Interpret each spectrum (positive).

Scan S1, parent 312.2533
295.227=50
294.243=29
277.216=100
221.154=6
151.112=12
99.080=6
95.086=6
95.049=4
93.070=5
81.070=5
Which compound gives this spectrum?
Composition C18H34NO3+; not identified further. Estimated probability 1.00. RT 570 s.
Annotated peaks: 81.070 C6H9+; 93.070 C7H9+; 95.049 C6H7O+; 95.086 C7H11+; 99.080 C6H11O+; 151.112 C10H15O+; 277.216 C18H29O2+ (loss of H2O + NH3); 294.243 C18H32NO2+ (loss of H2O); 295.227 C18H31O3+ (loss of NH3)

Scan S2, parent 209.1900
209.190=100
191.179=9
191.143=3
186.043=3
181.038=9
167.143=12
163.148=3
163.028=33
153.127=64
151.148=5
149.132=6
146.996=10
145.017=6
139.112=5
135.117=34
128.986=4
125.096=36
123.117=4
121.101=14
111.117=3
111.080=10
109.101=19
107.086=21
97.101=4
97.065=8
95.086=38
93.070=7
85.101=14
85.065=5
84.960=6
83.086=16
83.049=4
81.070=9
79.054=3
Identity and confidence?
Composition C14H25O+; not identified further. Estimated probability 1.00. RT 571 s.
Annotated peaks: 79.054 C6H7+; 81.070 C6H9+; 83.049 C5H7O+; 83.086 C6H11+; 85.065 C5H9O+; 85.101 C6H13+; 93.070 C7H9+; 95.086 C7H11+; 97.065 C6H9O+; 97.101 C7H13+; 107.086 C8H11+; 109.101 C8H13+; 111.080 C7H11O+ (loss of C7H14); 111.117 C8H15+ (loss of C6H10O); 121.101 C9H13+ (loss of C5H12O); 123.117 C9H15+ (loss of C5H10O); 125.096 C8H13O+ (loss of C6H12); 135.117 C10H15+ (loss of C4H10O); 139.112 C9H15O+ (loss of C5H10); 149.132 C11H17+ (loss of C3H8O); 151.148 C11H19+ (loss of C3H6O); 153.127 C10H17O+ (loss of C4H8); 163.148 C12H19+ (loss of C2H6O); 167.143 C11H19O+ (loss of C3H6); 191.179 C14H23+ (loss of H2O); 209.190 precursor

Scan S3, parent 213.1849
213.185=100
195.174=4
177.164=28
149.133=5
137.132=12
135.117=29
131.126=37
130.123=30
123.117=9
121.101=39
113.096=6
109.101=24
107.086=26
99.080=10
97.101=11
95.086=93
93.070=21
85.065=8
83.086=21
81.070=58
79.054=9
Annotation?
C13H25O2+; most likely C13H24O2 as [M+H]+. No structure assigned. Estimated probability 0.90. RT 573 s.
Annotated peaks: 79.054 C6H7+; 81.070 C6H9+; 83.086 C6H11+; 85.065 C5H9O+; 93.070 C7H9+; 95.086 C7H11+; 97.101 C7H13+; 99.080 C6H11O+; 107.086 C8H11+; 109.101 C8H13+; 113.096 C7H13O+; 123.117 C9H15+ (loss of C4H10O2); 135.117 C10H15+ (loss of C3H10O2); 137.132 C10H17+ (loss of C3H8O2); 149.133 C11H17+ (loss of C2H8O2); 177.164 C13H21+ (loss of 2 H2O); 195.174 C13H23O+ (loss of H2O); 213.185 precursor

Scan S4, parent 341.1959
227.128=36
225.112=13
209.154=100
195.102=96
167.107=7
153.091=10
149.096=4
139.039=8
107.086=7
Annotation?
Composition C18H29O6+; not identified further. Estimated probability 0.99. RT 574 s.
Annotated peaks: 107.086 C8H11+; 139.039 C7H7O3+; 149.096 C10H13O+; 153.091 C9H13O2+; 167.107 C10H15O2+; 195.102 C11H15O3+; 209.154 C13H21O2+; 225.112 C12H17O4+; 227.128 C12H19O4+

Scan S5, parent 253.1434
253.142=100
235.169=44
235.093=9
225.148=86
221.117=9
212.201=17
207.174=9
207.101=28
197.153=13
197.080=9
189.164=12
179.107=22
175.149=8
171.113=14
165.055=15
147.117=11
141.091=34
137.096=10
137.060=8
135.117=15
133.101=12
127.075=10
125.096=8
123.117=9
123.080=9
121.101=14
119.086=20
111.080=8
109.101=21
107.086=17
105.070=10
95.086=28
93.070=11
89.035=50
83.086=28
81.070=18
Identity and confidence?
Composition C14H21O4+; not identified further. Estimated probability 0.95. RT 577 s.
Annotated peaks: 81.070 C6H9+; 83.086 C6H11+; 93.070 C7H9+; 95.086 C7H11+; 105.070 C8H9+; 107.086 C8H11+; 109.101 C8H13+; 111.080 C7H11O+; 119.086 C9H11+; 121.101 C9H13+; 123.080 C8H11O+; 123.117 C9H15+; 125.096 C8H13O+; 127.075 C7H11O2+; 133.101 C10H13+; 135.117 C10H15+; 137.060 C8H9O2+; 137.096 C9H13O+; 141.091 C8H13O2+; 147.117 C11H15+; 165.055 C9H9O3+ (loss of C5H12O); 175.149 C13H19+ (loss of CH2O4); 179.107 C11H15O2+ (loss of C3H6O2); 197.080 C10H13O4+ (loss of C4H8); 197.153 C12H21O2+ (loss of C2O2); 207.101 C12H15O3+ (loss of C2H6O); 221.117 C13H17O3+ (loss of CH4O); 225.148 C13H21O3+ (loss of CO); 253.142 precursor

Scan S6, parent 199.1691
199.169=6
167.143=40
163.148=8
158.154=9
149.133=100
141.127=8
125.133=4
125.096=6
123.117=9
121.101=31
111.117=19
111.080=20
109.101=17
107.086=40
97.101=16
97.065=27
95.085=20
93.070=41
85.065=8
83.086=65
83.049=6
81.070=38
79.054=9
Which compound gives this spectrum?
Composition C12H23O2+; not identified further. Estimated probability 1.00. RT 577 s.
Annotated peaks: 79.054 C6H7+; 81.070 C6H9+; 83.049 C5H7O+; 83.086 C6H11+; 85.065 C5H9O+; 93.070 C7H9+; 95.085 C7H11+; 97.065 C6H9O+; 97.101 C7H13+; 107.086 C8H11+ (loss of C4H12O2); 109.101 C8H13+ (loss of C4H10O2); 111.080 C7H11O+ (loss of C5H12O); 111.117 C8H15+ (loss of C4H8O2); 121.101 C9H13+ (loss of C3H10O2); 123.117 C9H15+ (loss of C3H8O2); 125.096 C8H13O+ (loss of C4H10O); 125.133 C9H17+ (loss of C3H6O2); 141.127 C9H17O+ (loss of C3H6O); 149.133 C11H17+ (loss of CH6O2); 163.148 C12H19+ (loss of 2 H2O); 167.143 C11H19O+ (loss of CH4O); 199.169 precursor

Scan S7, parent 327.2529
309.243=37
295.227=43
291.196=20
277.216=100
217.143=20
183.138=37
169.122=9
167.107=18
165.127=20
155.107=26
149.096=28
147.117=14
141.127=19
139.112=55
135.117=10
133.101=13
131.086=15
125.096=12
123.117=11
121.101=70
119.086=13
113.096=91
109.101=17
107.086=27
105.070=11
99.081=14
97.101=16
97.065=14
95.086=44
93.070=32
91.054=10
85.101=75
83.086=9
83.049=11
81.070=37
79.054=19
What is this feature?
C19H35O4+; most likely C19H34O4 as [M+H]+. No structure assigned. Class: Fatty Acyls. Estimated probability 0.95. RT 578 s.
Annotated peaks: 79.054 C6H7+; 81.070 C6H9+; 83.049 C5H7O+; 83.086 C6H11+; 85.101 C6H13+; 91.054 C7H7+; 93.070 C7H9+; 95.086 C7H11+; 97.065 C6H9O+; 97.101 C7H13+; 99.081 C6H11O+; 105.070 C8H9+; 107.086 C8H11+; 109.101 C8H13+; 113.096 C7H13O+; 119.086 C9H11+; 121.101 C9H13+; 123.117 C9H15+; 125.096 C8H13O+; 131.086 C10H11+; 133.101 C10H13+; 135.117 C10H15+; 139.112 C9H15O+; 141.127 C9H17O+; 147.117 C11H15+; 149.096 C10H13O+; 155.107 C9H15O2+; 165.127 C11H17O+; 167.107 C10H15O2+; 169.122 C10H17O2+; 183.138 C11H19O2+; 217.143 C11H21O4+; 277.216 C18H29O2+ (loss of CH6O2); 295.227 C18H31O3+ (loss of CH4O); 309.243 C19H33O3+ (loss of H2O)

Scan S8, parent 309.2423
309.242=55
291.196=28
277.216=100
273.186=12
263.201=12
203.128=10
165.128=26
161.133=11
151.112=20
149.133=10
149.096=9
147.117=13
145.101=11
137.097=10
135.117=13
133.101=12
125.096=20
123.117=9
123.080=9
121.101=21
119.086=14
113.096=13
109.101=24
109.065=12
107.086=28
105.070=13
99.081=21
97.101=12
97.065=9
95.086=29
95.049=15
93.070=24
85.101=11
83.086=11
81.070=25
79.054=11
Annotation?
Composition C19H33O3+; not identified further. Estimated probability 1.00. RT 578 s.
Annotated peaks: 79.054 C6H7+; 81.070 C6H9+; 83.086 C6H11+; 85.101 C6H13+; 93.070 C7H9+; 95.049 C6H7O+; 95.086 C7H11+; 97.065 C6H9O+; 97.101 C7H13+; 99.081 C6H11O+; 105.070 C8H9+; 107.086 C8H11+; 109.065 C7H9O+; 109.101 C8H13+; 113.096 C7H13O+; 119.086 C9H11+; 121.101 C9H13+; 123.080 C8H11O+; 123.117 C9H15+; 125.096 C8H13O+; 133.101 C10H13+; 135.117 C10H15+; 137.097 C9H13O+; 145.101 C11H13+; 147.117 C11H15+; 149.096 C10H13O+; 149.133 C11H17+; 151.112 C10H15O+; 161.133 C12H17+; 165.128 C11H17O+; 263.201 C17H27O2+ (loss of C2H6O); 277.216 C18H29O2+ (loss of CH4O); 309.242 precursor

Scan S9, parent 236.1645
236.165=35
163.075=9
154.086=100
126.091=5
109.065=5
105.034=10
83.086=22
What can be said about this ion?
Composition C14H22NO2+; not identified further. Estimated probability 0.99. RT 581 s.
Annotated peaks: 83.086 C6H11+; 105.034 C7H5O+; 109.065 C7H9O+; 126.091 C7H12NO+; 154.086 C8H12NO2+ (loss of C6H10); 163.075 C10H11O2+ (loss of C4H11N); 236.165 precursor

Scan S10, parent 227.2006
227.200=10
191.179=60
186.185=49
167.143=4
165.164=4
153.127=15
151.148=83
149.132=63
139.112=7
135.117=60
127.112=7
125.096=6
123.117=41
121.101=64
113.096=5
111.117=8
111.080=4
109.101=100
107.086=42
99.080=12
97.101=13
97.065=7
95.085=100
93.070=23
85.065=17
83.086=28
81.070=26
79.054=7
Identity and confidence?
Composition C14H27O2+; not identified further. Estimated probability 1.00. RT 584 s.
Annotated peaks: 79.054 C6H7+; 81.070 C6H9+; 83.086 C6H11+; 85.065 C5H9O+; 93.070 C7H9+; 95.085 C7H11+; 97.065 C6H9O+; 97.101 C7H13+; 99.080 C6H11O+; 107.086 C8H11+; 109.101 C8H13+; 111.080 C7H11O+; 111.117 C8H15+; 113.096 C7H13O+; 121.101 C9H13+; 123.117 C9H15+; 125.096 C8H13O+; 127.112 C8H15O+; 139.112 C9H15O+ (loss of C5H12O); 149.132 C11H17+ (loss of C3H10O2); 151.148 C11H19+ (loss of C3H8O2); 153.127 C10H17O+ (loss of C4H10O); 165.164 C12H21+ (loss of C2H6O2); 167.143 C11H19O+ (loss of C3H8O); 191.179 C14H23+ (loss of 2 H2O); 227.200 precursor

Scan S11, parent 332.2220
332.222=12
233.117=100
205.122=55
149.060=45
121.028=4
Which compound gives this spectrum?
Composition C20H30NO3+; not identified further. Class: Organooxygen compounds. Estimated probability 0.99. RT 585 s.
Annotated peaks: 121.028 C7H5O2+; 149.060 C9H9O2+; 205.122 C13H17O2+; 233.117 C14H17O3+ (loss of C6H13N); 332.222 precursor

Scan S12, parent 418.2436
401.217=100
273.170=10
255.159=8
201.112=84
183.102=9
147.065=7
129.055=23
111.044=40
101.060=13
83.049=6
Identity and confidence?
Composition C20H36NO8+; not identified further. Class: Carboxylic acids and derivatives. Estimated probability 1.00. RT 585 s.
Annotated peaks: 83.049 C5H7O+; 101.060 C5H9O2+; 111.044 C6H7O2+; 129.055 C6H9O3+; 147.065 C6H11O4+; 183.102 C10H15O3+; 201.112 C10H17O4+; 255.159 C14H23O4+; 273.170 C14H25O5+; 401.217 C20H33O8+ (loss of NH3)

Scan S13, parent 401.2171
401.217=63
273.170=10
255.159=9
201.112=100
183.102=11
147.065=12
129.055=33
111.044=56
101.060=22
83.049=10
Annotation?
Composition C20H33O8+; not identified further. Class: Carboxylic acids and derivatives. Estimated probability 1.00. Possibly an in-source product of S12. RT 586 s.
Annotated peaks: 83.049 C5H7O+; 101.060 C5H9O2+; 111.044 C6H7O2+; 129.055 C6H9O3+; 147.065 C6H11O4+; 183.102 C10H15O3+; 201.112 C10H17O4+; 255.159 C14H23O4+; 273.170 C14H25O5+; 401.217 precursor

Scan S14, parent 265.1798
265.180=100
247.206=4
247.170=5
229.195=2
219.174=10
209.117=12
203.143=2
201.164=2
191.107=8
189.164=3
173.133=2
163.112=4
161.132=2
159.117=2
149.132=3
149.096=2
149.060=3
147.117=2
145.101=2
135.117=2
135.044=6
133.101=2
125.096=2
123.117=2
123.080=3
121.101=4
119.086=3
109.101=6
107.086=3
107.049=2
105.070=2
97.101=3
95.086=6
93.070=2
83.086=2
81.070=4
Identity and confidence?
C16H25O3+; most likely C16H24O3 as [M+H]+. No structure assigned. Estimated probability 0.80. RT 587 s.
Annotated peaks: 81.070 C6H9+; 83.086 C6H11+; 93.070 C7H9+; 95.086 C7H11+; 97.101 C7H13+; 105.070 C8H9+; 107.049 C7H7O+; 107.086 C8H11+; 109.101 C8H13+; 119.086 C9H11+; 121.101 C9H13+; 123.080 C8H11O+; 123.117 C9H15+; 125.096 C8H13O+; 133.101 C10H13+; 135.044 C8H7O2+; 135.117 C10H15+; 145.101 C11H13+; 147.117 C11H15+; 149.060 C9H9O2+; 149.096 C10H13O+; 149.132 C11H17+; 159.117 C12H15+; 161.132 C12H17+; 163.112 C11H15O+; 173.133 C13H17+ (loss of C3H8O3); 189.164 C14H21+ (loss of C2H4O3); 191.107 C12H15O2+ (loss of C4H10O); 201.164 C15H21+ (loss of CH2O2 + H2O); 203.143 C14H19O+ (loss of C2H6O2); 209.117 C12H17O3+ (loss of C4H8); 219.174 C15H23O+ (loss of CH2O2); 247.170 C16H23O2+ (loss of H2O); 265.180 precursor

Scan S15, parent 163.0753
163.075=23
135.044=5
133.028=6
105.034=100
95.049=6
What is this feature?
Composition C10H11O2+; not identified further. Estimated probability 1.00. RT 588 s.
Annotated peaks: 95.049 C6H7O+ (loss of C4H4O); 105.034 C7H5O+ (loss of C3H6O); 133.028 C8H5O2+ (loss of C2H6); 135.044 C8H7O2+ (loss of C2H4); 163.075 precursor

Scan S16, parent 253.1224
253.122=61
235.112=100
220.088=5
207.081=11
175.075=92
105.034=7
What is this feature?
C17H17O2+; most likely C17H16O2 as [M+H]+. No structure assigned. Estimated probability 0.99. RT 589 s.
Annotated peaks: 105.034 C7H5O+; 175.075 C11H11O2+ (loss of C6H6); 207.081 C15H11O+ (loss of C2H6O); 235.112 C17H15O+ (loss of H2O); 253.122 precursor

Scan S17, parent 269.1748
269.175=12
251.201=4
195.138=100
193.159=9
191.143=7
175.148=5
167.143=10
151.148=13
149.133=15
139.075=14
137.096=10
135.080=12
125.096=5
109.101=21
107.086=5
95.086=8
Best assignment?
C15H25O4+; most likely C15H24O4 as [M+H]+. No structure assigned. Estimated probability 0.91. RT 590 s.
Annotated peaks: 95.086 C7H11+; 107.086 C8H11+; 109.101 C8H13+; 125.096 C8H13O+; 135.080 C9H11O+; 137.096 C9H13O+; 139.075 C8H11O2+; 149.133 C11H17+; 151.148 C11H19+; 167.143 C11H19O+; 175.148 C13H19+ (loss of C2H6O4); 191.143 C13H19O+ (loss of C2H6O3); 193.159 C13H21O+ (loss of C2H4O3); 195.138 C12H19O2+ (loss of C3H6O2); 269.175 precursor

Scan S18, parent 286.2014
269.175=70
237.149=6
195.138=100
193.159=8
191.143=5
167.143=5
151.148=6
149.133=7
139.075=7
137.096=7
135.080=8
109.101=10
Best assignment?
Composition C15H28NO4+; not identified further. Estimated probability 1.00. RT 591 s.
Annotated peaks: 109.101 C8H13+; 135.080 C9H11O+; 137.096 C9H13O+; 139.075 C8H11O2+; 149.133 C11H17+; 151.148 C11H19+; 167.143 C11H19O+; 191.143 C13H19O+ (loss of C2H9NO3); 193.159 C13H21O+ (loss of C2H7NO3); 195.138 C12H19O2+ (loss of C3H9NO2); 237.149 C14H21O3+ (loss of CH7NO); 269.175 C15H25O4+ (loss of NH3)

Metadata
Source given for the study: environmental samples
MS platform: Q Exactive
Method: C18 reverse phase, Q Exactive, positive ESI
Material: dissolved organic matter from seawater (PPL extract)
Extract: solid phase extraction (PPL), methanol
Title: Lab ETNP 2017 and 2018
